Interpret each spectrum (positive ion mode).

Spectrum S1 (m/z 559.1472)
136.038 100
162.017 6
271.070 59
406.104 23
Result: Unassigned. Eluted at 5.4 min.

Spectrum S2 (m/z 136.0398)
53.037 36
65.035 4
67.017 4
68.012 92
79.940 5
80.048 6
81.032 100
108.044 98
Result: Fragments: 108.044 C6H6NO+, 81.032 C5H5O+. Ion formula C7H6NO2+; adduct and structure open. Eluted at 5.5 min.

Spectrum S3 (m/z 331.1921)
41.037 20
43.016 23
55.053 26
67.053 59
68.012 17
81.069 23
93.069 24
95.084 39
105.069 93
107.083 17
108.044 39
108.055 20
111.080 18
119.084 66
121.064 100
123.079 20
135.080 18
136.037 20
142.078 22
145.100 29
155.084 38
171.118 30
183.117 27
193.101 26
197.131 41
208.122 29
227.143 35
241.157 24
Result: Ion formula C20H27O4+; adduct and structure open. Eluted at 5.3 min.

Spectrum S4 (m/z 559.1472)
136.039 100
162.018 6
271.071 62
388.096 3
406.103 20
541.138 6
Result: No annotation. Eluted at 5.5 min.

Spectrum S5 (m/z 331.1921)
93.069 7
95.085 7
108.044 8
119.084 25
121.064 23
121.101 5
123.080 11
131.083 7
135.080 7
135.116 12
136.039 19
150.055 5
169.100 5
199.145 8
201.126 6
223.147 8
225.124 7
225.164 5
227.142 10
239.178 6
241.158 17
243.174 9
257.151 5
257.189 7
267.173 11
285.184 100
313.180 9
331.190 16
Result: Ion formula C20H27O4+; adduct and structure open. Eluted at 5.3 min.

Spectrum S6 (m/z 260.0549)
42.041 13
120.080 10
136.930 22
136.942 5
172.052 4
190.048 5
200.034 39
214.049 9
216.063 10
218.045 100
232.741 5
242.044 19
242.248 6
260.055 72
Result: Unknown. Eluted at 5.3 min.

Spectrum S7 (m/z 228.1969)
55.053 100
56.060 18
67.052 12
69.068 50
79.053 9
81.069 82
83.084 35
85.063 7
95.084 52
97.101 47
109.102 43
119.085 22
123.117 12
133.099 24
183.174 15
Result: Ion formula C13H26NO2+; adduct and structure open. Eluted at 5.4 min.

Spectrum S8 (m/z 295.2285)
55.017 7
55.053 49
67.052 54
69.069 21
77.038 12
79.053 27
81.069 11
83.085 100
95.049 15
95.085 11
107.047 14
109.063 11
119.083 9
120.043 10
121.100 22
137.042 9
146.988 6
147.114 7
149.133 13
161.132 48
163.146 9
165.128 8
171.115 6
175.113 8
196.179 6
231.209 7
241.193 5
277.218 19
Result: Ion formula C18H31O3+; adduct and structure open. Eluted at 5.5 min.

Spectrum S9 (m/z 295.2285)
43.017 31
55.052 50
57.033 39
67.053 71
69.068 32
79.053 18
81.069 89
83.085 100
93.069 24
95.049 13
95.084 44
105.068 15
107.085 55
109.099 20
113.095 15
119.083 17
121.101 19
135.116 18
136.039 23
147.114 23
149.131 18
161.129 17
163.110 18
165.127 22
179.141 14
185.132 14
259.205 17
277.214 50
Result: Assigned ions: 83.085 C6H11+, 81.069 C6H9+. Ion formula C18H31O3+; adduct and structure open. Eluted at 5.4 min.

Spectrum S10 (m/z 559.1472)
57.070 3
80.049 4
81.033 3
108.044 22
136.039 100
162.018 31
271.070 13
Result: Unassigned. Eluted at 5.5 min.

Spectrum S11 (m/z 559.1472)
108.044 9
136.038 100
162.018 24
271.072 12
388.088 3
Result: No annotation. Eluted at 5.5 min.

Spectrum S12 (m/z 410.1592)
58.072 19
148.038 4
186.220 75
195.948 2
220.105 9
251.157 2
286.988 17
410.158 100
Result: No annotation. Eluted at 5.4 min.

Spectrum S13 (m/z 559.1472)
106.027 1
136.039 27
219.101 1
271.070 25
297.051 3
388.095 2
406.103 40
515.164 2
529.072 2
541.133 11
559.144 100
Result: No confident match or formula. Eluted at 5.4 min.

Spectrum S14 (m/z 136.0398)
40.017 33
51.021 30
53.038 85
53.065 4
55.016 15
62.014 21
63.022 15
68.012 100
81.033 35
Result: Ion formula C7H6NO2+; adduct and structure open. Eluted at 5.5 min.

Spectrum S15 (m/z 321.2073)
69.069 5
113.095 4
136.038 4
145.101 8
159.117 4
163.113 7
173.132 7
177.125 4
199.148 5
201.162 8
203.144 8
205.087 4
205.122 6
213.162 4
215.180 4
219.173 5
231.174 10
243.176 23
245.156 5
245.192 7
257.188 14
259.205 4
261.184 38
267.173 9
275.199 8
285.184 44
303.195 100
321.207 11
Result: Ion C19H29O4+, likely [M+H]+ of C19H28O4; structure open. Eluted at 5.5 min.
Possible structures for C19H28O4 [M+H]+ (probability): CC(=O)C1OC(=O)CC2C1(C)CCC1C(C)(C)C(=O)CCC12C 0.44 | CC(=O)CC1C(=O)C2COC(C)(C)C3CCC(C)(CC23)C1C=O 0.11 | CC12COC(=O)CC1CCC1C2C(=O)CC2(C)C1CCC2(C)O 0.09 | none of these 0.36

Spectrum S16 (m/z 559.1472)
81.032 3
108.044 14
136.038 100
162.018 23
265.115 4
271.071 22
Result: Unknown. Eluted at 5.5 min.

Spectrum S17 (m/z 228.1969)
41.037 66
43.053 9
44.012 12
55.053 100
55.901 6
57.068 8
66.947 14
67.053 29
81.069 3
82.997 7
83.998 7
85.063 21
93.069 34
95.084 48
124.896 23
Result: Peaks explained: 95.084 C7H11+, 93.069 C7H9+, 67.053 C5H7+, 55.053 C4H7+. Ion C13H26NO2+, likely [M+H]+ of C13H25NO2; structure open. Eluted at 5.4 min.
Possible structures for C13H25NO2 [M+H]+ (probability): 13-oxotridecanamide, NC(=O)CCCCCCCCCCCC=O 0.18 | 12-oxotridecanamide, CC(=O)CCCCCCCCCCC(N)=O 0.06 | none of these 0.76

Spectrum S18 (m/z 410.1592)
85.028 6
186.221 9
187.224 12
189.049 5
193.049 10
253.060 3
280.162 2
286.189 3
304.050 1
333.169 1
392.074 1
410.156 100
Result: Unknown. Eluted at 5.4 min.

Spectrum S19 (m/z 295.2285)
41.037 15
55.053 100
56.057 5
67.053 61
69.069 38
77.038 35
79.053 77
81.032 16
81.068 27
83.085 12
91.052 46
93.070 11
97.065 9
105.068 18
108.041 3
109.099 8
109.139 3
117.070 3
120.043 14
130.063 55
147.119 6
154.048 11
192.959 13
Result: Fragment formulas: 79.053 C6H7+, 67.053 C5H7+, 55.053 C4H7+. Ion formula C18H31O3+; adduct and structure open. Eluted at 5.5 min.

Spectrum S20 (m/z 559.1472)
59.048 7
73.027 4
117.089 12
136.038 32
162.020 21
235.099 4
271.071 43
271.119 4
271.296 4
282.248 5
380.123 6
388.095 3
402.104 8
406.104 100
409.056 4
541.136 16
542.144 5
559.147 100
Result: Unassigned. Eluted at 5.5 min.

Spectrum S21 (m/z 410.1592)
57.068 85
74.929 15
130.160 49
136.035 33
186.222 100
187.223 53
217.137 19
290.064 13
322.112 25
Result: Not annotated. Eluted at 5.3 min.

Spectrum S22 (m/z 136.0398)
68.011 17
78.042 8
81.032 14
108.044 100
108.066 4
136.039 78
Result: Fragments: 108.044 C6H6NO+, 81.032 C5H5O+. Ion C7H6NO2+, likely [M+H]+ of C7H5NO2; structure open. Eluted at 5.5 min.

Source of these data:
Sample origin: Aspergillus parvulus
Acquired on: 6545 Q-TOF LC/MS
Study design: Screening of filamentous fungi for production of quinones (toluquinone, terreic acid, anthraquinones) on several agar and liquid media. Extracts of colonies, agar or supernatant were analysed by UHPLC-DAD-QTOF MS to see which strains and media yield the quinones.
This injection: medium: malt extract autolysate agar (Oxoid); strain: IBT 22039; setting: agar plate screening
Title: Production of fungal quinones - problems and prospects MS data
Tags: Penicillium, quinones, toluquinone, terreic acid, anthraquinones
